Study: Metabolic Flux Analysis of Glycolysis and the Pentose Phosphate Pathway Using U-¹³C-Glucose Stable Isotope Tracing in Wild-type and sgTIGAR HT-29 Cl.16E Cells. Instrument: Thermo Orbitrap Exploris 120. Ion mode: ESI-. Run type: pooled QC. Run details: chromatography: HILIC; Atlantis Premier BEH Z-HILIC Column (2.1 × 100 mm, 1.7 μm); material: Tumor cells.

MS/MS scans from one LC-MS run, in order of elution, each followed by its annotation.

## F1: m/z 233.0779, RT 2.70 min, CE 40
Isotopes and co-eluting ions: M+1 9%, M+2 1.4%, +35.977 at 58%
pic 214.9135 / 44; pic 203.0870 / 375; pic 202.0788 / 458; pic 201.0722 / 125; pic 147.0679 / 337; pic 143.0464 / 999 C5H7N2O3- (loss of C3H6O3); pic 125.0358 / 205 C5H5N2O2- (loss of C3H8O4); pic 115.0514 / 337 C4H7N2O2- (loss of C4H6O4); pic 101.0357 / 112 C3H5N2O2- (loss of C5H8O4); pic 97.0409 / 46 C4H5N2O- (loss of C4H8O5); pic 87.0564 / 179 C3H7N2O- (loss of C5H6O5); pic 84.0094 / 102 C3H2NO2- (loss of C5H11NO4); pic 73.0409 / 57 C2H5N2O- (loss of C6H8O5); pic 71.0140 / 47 C3H3O2- (loss of C5H10N2O4); pic 61.9886 / 75; pic 59.0139 / 116 C2H3O2- (loss of C6H10N2O4); pic 58.0302 / 40 C2H4NO- (loss of C6H9NO5)
Result: C8H13N2O6-; most likely C8H14N2O6 as [M-H]-. No structure assigned. Likely class: Carboxylic acids and derivatives.
Ranked candidates for C8H14N2O6 [M-H]-: O=CNCC(=O)NC1OC(CO)C(O)C1O 0.53; NC(=O)CN(C=O)C1OC(CO)C(O)C1O 0.03; O=CNCC(=O)NC1OCC(O)C(O)C1O (in silico) 0.03; not listed 0.41

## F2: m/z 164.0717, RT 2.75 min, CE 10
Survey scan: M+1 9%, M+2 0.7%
pic 164.0717 / 999 C9H10NO2- precursor; pic 147.0452 / 317 C9H7O2- (loss of NH3); pic 80.0736 / 10; pic 72.0090 / 76 C2H2NO2- (loss of C7H8)
Result: C9H10NO2-; most likely C9H11NO2 as [M-H]-. No structure assigned.
Ranked candidates for C9H11NO2 [M-H]-: Phenylalanine, NC(Cc1ccccc1)C(=O)O 0.30; not listed 0.70

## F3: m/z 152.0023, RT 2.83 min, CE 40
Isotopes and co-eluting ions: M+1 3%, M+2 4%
pic 152.0024 / 999 C3H6NO4S- precursor; pic 106.9810 / 266 C2H3O3S- (loss of CH3NO); pic 88.0405 / 33 C3H6NO2- (loss of O2S); pic 80.9653 / 119 HO3S- (loss of C3H5NO); pic 79.9575 / 459
Result: C3H6NO4S-; most likely C3H7NO4S as [M-H]-. No structure assigned. Likely class: Organic sulfonic acids and derivatives.
Ranked candidates for C3H7NO4S [M-H]-: 2-formamidoethanesulfonic acid, O=CNCCS(=O)(=O)O (in silico) 0.19; not listed 0.81

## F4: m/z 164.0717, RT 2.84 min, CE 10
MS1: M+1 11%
pic 164.0718 / 999 C9H10NO2- precursor; pic 147.0453 / 310 C9H7O2- (loss of NH3); pic 78.9190 / 181; pic 72.0093 / 70 C2H2NO2- (loss of C7H8); pic 61.9884 / 29
Result: C9H10NO2-; most likely C9H11NO2 as [M-H]-. No structure assigned.
Ranked candidates for C9H11NO2 [M-H]-: Phenylalanine, NC(Cc1ccccc1)C(=O)O 0.41; 4-(2-aminocyclopropyl)benzene-1,3-diol, NC1CC1c1ccc(O)cc1O 0.04; not listed 0.55

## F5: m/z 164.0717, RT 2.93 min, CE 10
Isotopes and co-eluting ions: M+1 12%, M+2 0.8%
pic 164.0718 / 999 C9H10NO2- precursor; pic 147.0453 / 297 C9H7O2- (loss of NH3); pic 72.0092 / 81 C2H2NO2- (loss of C7H8)
Result: Best structure, with high confidence: Phenylalanine, NC(Cc1ccccc1)C(=O)O (C9H11NO2, [M-H]-). Likely class: Carboxylic acids and derivatives.
Ranked candidates for C9H11NO2 [M-H]-: Phenylalanine, NC(Cc1ccccc1)C(=O)O 0.97; not listed 0.03

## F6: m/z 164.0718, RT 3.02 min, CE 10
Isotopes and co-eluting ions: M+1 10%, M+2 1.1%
pic 164.0717 / 999 C9H10NO2- precursor; pic 147.0453 / 325 C9H7O2- (loss of NH3); pic 78.9188 / 20; pic 72.0092 / 72 C2H2NO2- (loss of C7H8); pic 60.9578 / 14
Result: C9H10NO2-; most likely C9H11NO2 as [M-H]-. No structure assigned.
Ranked candidates for C9H11NO2 [M-H]-: Phenylalanine, NC(Cc1ccccc1)C(=O)O 0.41; not listed 0.59

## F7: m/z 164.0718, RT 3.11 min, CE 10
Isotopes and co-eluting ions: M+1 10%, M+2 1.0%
pic 164.0717 / 999 C9H10NO2- precursor; pic 157.9853 / 12; pic 147.0451 / 292 C9H7O2- (loss of NH3); pic 78.9190 / 16; pic 72.0091 / 65 C2H2NO2- (loss of C7H8)
Result: C9H10NO2-; most likely C9H11NO2 as [M-H]-. No structure assigned.
Ranked candidates for C9H11NO2 [M-H]-: Phenylalanine, NC(Cc1ccccc1)C(=O)O 0.41; not listed 0.59

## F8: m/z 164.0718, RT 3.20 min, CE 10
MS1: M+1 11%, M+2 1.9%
pic 164.0719 / 999 C9H10NO2- precursor; pic 147.0453 / 307 C9H7O2- (loss of NH3); pic 72.0091 / 74 C2H2NO2- (loss of C7H8)
Result: Best structure, with high confidence: Phenylalanine, NC(Cc1ccccc1)C(=O)O (C9H11NO2, [M-H]-). Likely class: Carboxylic acids and derivatives.
Ranked candidates for C9H11NO2 [M-H]-: Phenylalanine, NC(Cc1ccccc1)C(=O)O 0.97; not listed 0.03

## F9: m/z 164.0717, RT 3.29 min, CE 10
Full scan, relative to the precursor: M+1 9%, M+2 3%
pic 164.0717 / 999 C9H10NO2- precursor; pic 147.0452 / 283 C9H7O2- (loss of NH3); pic 72.0091 / 56 C2H2NO2- (loss of C7H8)
Result: Best structure, with high confidence: Phenylalanine, NC(Cc1ccccc1)C(=O)O (C9H11NO2, [M-H]-). Likely class: Carboxylic acids and derivatives.
Ranked candidates for C9H11NO2 [M-H]-: Phenylalanine, NC(Cc1ccccc1)C(=O)O 0.97; not listed 0.03

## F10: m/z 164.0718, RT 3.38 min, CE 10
pic 164.0717 / 999 C9H10NO2- precursor; pic 147.0452 / 293 C9H7O2- (loss of NH3); pic 120.0538 / 116; pic 78.9189 / 32; pic 72.0090 / 73 C2H2NO2- (loss of C7H8); pic 61.9886 / 21
Result: C9H10NO2-; most likely C9H11NO2 as [M-H]-. No structure assigned.
Ranked candidates for C9H11NO2 [M-H]-: Phenylalanine, NC(Cc1ccccc1)C(=O)O 0.41; not listed 0.59

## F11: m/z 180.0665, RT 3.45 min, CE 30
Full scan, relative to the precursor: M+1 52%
pic 180.0667 / 999 C9H10NO3- precursor; pic 163.0401 / 442 C9H7O3- (loss of NH3); pic 162.0559 / 14 C9H8NO2- (loss of H2O); pic 128.0499 / 14; pic 119.0504 / 344 C8H7O- (loss of CH3NO2); pic 106.0426 / 26; pic 93.0345 / 123 C6H5O- (loss of C3H5NO2); pic 74.0247 / 36 C2H4NO2- glycinate; pic 72.0091 / 168 C2H2NO2- (loss of C7H8O); pic 61.9883 / 32
Result: Level 2: Tyrosine | C9H11NO3 | [M-H]- | c1cc(CC(N)C(=O)O)ccc1O Regioisomers cannot be ruled out by MS2. Class: Organic acids and derivatives > Carboxylic acids and derivatives.

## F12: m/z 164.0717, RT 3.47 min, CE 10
pic 164.0718 / 999 C9H10NO2- precursor; pic 147.0451 / 284 C9H7O2- (loss of NH3); pic 72.0091 / 74 C2H2NO2- (loss of C7H8)
Result: Best structure, with high confidence: Phenylalanine, NC(Cc1ccccc1)C(=O)O (C9H11NO2, [M-H]-). Likely class: Carboxylic acids and derivatives.
Ranked candidates for C9H11NO2 [M-H]-: Phenylalanine, NC(Cc1ccccc1)C(=O)O 0.97; not listed 0.03

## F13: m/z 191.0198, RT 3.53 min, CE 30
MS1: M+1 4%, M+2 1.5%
pic 191.0204 / 264 C6H7O7- precursor; pic 175.0661 / 32; pic 154.9148 / 32; pic 129.0197 / 85 C5H5O4- (loss of CH2O3); pic 114.8823 / 41; pic 111.0089 / 999 C5H3O3- (loss of CH4O4); pic 87.0088 / 350 C3H3O3- (loss of C3H4O4); pic 85.0296 / 288 C4H5O2- (loss of C2H2O5); pic 57.0348 / 42 C3H5O- (loss of C3H2O6)
Result: [M-H]- of Citric acid (C6H8O7); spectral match. C(O)(CC(=O)O)(CC(=O)O)C(=O)O. (Organic acids and derivatives > Carboxylic acids and derivatives)

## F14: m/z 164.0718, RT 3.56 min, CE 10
pic 164.0719 / 999 C9H10NO2- precursor; pic 147.0451 / 294 C9H7O2- (loss of NH3); pic 72.0091 / 83 C2H2NO2- (loss of C7H8)
Result: Best structure, with high confidence: Phenylalanine, NC(Cc1ccccc1)C(=O)O (C9H11NO2, [M-H]-). Likely class: Carboxylic acids and derivatives.
Ranked candidates for C9H11NO2 [M-H]-: Phenylalanine, NC(Cc1ccccc1)C(=O)O 0.97; not listed 0.03

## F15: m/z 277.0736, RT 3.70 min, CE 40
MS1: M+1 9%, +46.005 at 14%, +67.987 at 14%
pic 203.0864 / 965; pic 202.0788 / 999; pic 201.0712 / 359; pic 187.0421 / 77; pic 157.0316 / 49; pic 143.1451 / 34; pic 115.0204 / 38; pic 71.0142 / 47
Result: Unknown.

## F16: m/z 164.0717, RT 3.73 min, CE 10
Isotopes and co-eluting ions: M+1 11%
pic 164.0717 / 999 C9H10NO2- precursor; pic 147.0451 / 319 C9H7O2- (loss of NH3); pic 91.0190 / 12; pic 72.0091 / 57 C2H2NO2- (loss of C7H8)
Result: C9H10NO2-; most likely C9H11NO2 as [M-H]-. No structure assigned.
Ranked candidates for C9H11NO2 [M-H]-: Phenylalanine, NC(Cc1ccccc1)C(=O)O 0.30; not listed 0.70

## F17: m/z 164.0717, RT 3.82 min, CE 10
pic 164.0718 / 999 C9H10NO2- precursor; pic 147.0454 / 302 C9H7O2- (loss of NH3); pic 78.0049 / 22; pic 72.0090 / 70 C2H2NO2- (loss of C7H8); pic 52.9397 / 19
Result: C9H10NO2-; most likely C9H11NO2 as [M-H]-. No structure assigned.
Ranked candidates for C9H11NO2 [M-H]-: Phenylalanine, NC(Cc1ccccc1)C(=O)O 0.12; not listed 0.88

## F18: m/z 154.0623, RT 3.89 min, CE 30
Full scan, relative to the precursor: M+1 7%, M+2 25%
pic 154.0629 / 999 C6H8N3O2- precursor; pic 93.0463 / 332 C5H5N2- (loss of CH3NO2); pic 71.0138 / 168 C3H3O2- (loss of C3H5N3); pic 55.0658 / 171
Result: Composition C6H8N3O2-; not identified further. Likely class: Carboxylic acids and derivatives.

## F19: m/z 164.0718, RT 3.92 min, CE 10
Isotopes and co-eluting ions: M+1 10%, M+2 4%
pic 164.0718 / 999 C9H10NO2- precursor; pic 147.0454 / 276 C9H7O2- (loss of NH3); pic 113.9321 / 17; pic 107.0346 / 17; pic 90.9701 / 18; pic 72.0091 / 64 C2H2NO2- (loss of C7H8)
Result: C9H10NO2-; most likely C9H11NO2 as [M-H]-. No structure assigned.
Ranked candidates for C9H11NO2 [M-H]-: Phenylalanine, NC(Cc1ccccc1)C(=O)O 0.41; not listed 0.59

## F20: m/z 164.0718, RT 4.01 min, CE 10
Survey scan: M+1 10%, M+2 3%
pic 164.0717 / 999 C9H10NO2- precursor; pic 147.0453 / 339 C9H7O2- (loss of NH3); pic 72.0092 / 62 C2H2NO2- (loss of C7H8); pic 58.9696 / 20
Result: C9H10NO2-; most likely C9H11NO2 as [M-H]-. No structure assigned.
Ranked candidates for C9H11NO2 [M-H]-: Phenylalanine, NC(Cc1ccccc1)C(=O)O 0.30; not listed 0.70

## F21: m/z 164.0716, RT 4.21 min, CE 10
pic 164.0718 / 999 C9H10NO2- precursor; pic 147.0449 / 311 C9H7O2- (loss of NH3); pic 122.0258 / 149 C6H4NO2- (loss of C3H6); pic 58.0168 / 119; pic 57.9313 / 150
Result: C9H10NO2-; most likely C9H11NO2 as [M-H]-. No structure assigned.

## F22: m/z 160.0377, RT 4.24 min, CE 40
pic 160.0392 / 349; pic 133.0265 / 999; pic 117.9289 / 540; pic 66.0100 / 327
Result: C5H2N7-; most likely C5H3N7 as [M-H]-. No structure assigned.
Ranked candidates for C5H3N7 [M-H]-: N#CNc1nc(N)nc(C#N)n1 (in silico) 0.13; [4-(cyanoamino)-1,3,5-triazin-2-yl]cyanamide, N#CNc1ncnc(NC#N)n1 0.06; N#Cc1nnc2ncnn2c1N 0.04; N#Cc1nc(-n2cnnc2)n[nH]1 (in silico) 0.03; not listed 0.74

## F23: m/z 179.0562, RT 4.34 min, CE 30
pic 179.0565 / 999 C6H11O6- precursor; pic 161.0464 / 556 C6H9O5- (loss of H2O); pic 159.1309 / 173; pic 87.0089 / 424 C3H3O3- (loss of C3H8O3); pic 59.0140 / 328 C2H3O2- (loss of C4H8O4)
Result: Composition C6H11O6-; not identified further.

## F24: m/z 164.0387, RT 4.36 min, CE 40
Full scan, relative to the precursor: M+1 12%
pic 164.0384 / 372 C5H10NO3S- precursor; pic 149.0152 / 43; pic 147.0455 / 132; pic 108.0776 / 39; pic 100.0405 / 422 C4H6NO2- (loss of CH4OS); pic 91.1245 / 34; pic 79.9575 / 95; pic 77.9781 / 48; pic 76.9704 / 75 CHO2S- (loss of C4H9NO); pic 76.0715 / 44; pic 72.0090 / 71 C2H2NO2- (loss of C3H8OS); pic 63.9627 / 62; pic 62.9911 / 999 CH3OS- (loss of C4H7NO2)
Result: Composition C5H10NO3S-; not identified further. Likely class: Carboxylic acids and derivatives.

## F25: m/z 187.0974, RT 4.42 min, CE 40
pic 187.0976 / 663 C9H15O4- precursor; pic 177.9145 / 184; pic 125.0975 / 999 C8H13O- (loss of CH2O3); pic 114.8985 / 152; pic 104.0139 / 182; pic 50.9528 / 153
Result: C9H15O4-; most likely C9H16O4 as [M-H]-. No structure assigned.
Ranked candidates for C9H16O4 [M-H]-: Azelaic acid, O=C(O)CCCCCCCC(=O)O 0.36; not listed 0.64

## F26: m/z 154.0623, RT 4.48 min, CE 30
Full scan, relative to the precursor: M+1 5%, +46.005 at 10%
pic 154.0626 / 999 C6H8N3O2- precursor; pic 150.8337 / 44; pic 137.0361 / 168 C6H5N2O2- (loss of NH3); pic 136.0525 / 60 C6H6N3O- (loss of H2O); pic 112.0525 / 44; pic 110.0727 / 71 C5H8N3- (loss of CO2); pic 109.0410 / 57 C5H5N2O- (loss of CH3NO); pic 93.0458 / 296 C5H5N2- (loss of CH3NO2)
Result: [M-H]- of histidine (C6H9N3O2); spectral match. NC(Cc1cnc[nH]1)C(=O)O No standard was run, so an isomer is possible. (Carboxylic acids and derivatives)

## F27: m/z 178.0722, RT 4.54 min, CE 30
pic 178.0722 / 999 C6H12NO5- precursor; pic 160.0618 / 564 C6H10NO4- (loss of H2O); pic 118.0512 / 392 C4H8NO3- (loss of C2H4O2); pic 92.9395 / 497; pic 74.0251 / 265 C2H4NO2- (loss of C4H8O3); pic 59.0139 / 384 C2H3O2- (loss of C4H9NO3)
Result: Composition C6H12NO5-; not identified further.

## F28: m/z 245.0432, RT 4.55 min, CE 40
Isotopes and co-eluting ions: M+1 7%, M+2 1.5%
pic 203.0869 / 223; pic 202.0788 / 277; pic 201.0709 / 109; pic 172.0099 / 202; pic 171.0064 / 211 C3H8O6P- (loss of C3H6O2); pic 164.0388 / 95; pic 153.9994 / 425; pic 152.9960 / 449 C3H6O5P- (loss of C3H8O3); pic 96.9697 / 92 H2O4P- (loss of C6H12O4); pic 78.9591 / 999 O3P- (loss of C6H14O5)
Result: Composition C6H14O8P-; not identified further.

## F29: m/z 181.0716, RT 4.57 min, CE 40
pic 181.0723 / 286 C6H13O6- precursor; pic 151.1672 / 176; pic 101.0248 / 469 C4H5O3- (loss of C2H8O3); pic 89.0245 / 284 C3H5O3- (loss of C3H8O3); pic 71.0138 / 336 C3H3O2- (loss of C3H10O4); pic 59.0138 / 999 C2H3O2- (loss of C4H10O4)
Result: C6H13O6-; most likely C6H14O6 as [M-H]-. No structure assigned. Likely class: Organooxygen compounds.
Ranked candidates: Mannitol, OCC(O)C(O)C(O)C(O)CO as [M-H]- 0.30; hexane-1,1,2,4,5,6-hexol, OCC(O)C(O)CC(O)C(O)O as [M-H]- 0.07; 3-(hydroxymethyl)pentane-1,2,3,4,5-pentol, OCC(O)C(O)(CO)C(O)CO as [M-H]- 0.04; Erythritol, OCC(O)C(O)CO as [M+CH3COO]- 0.03; not listed 0.56
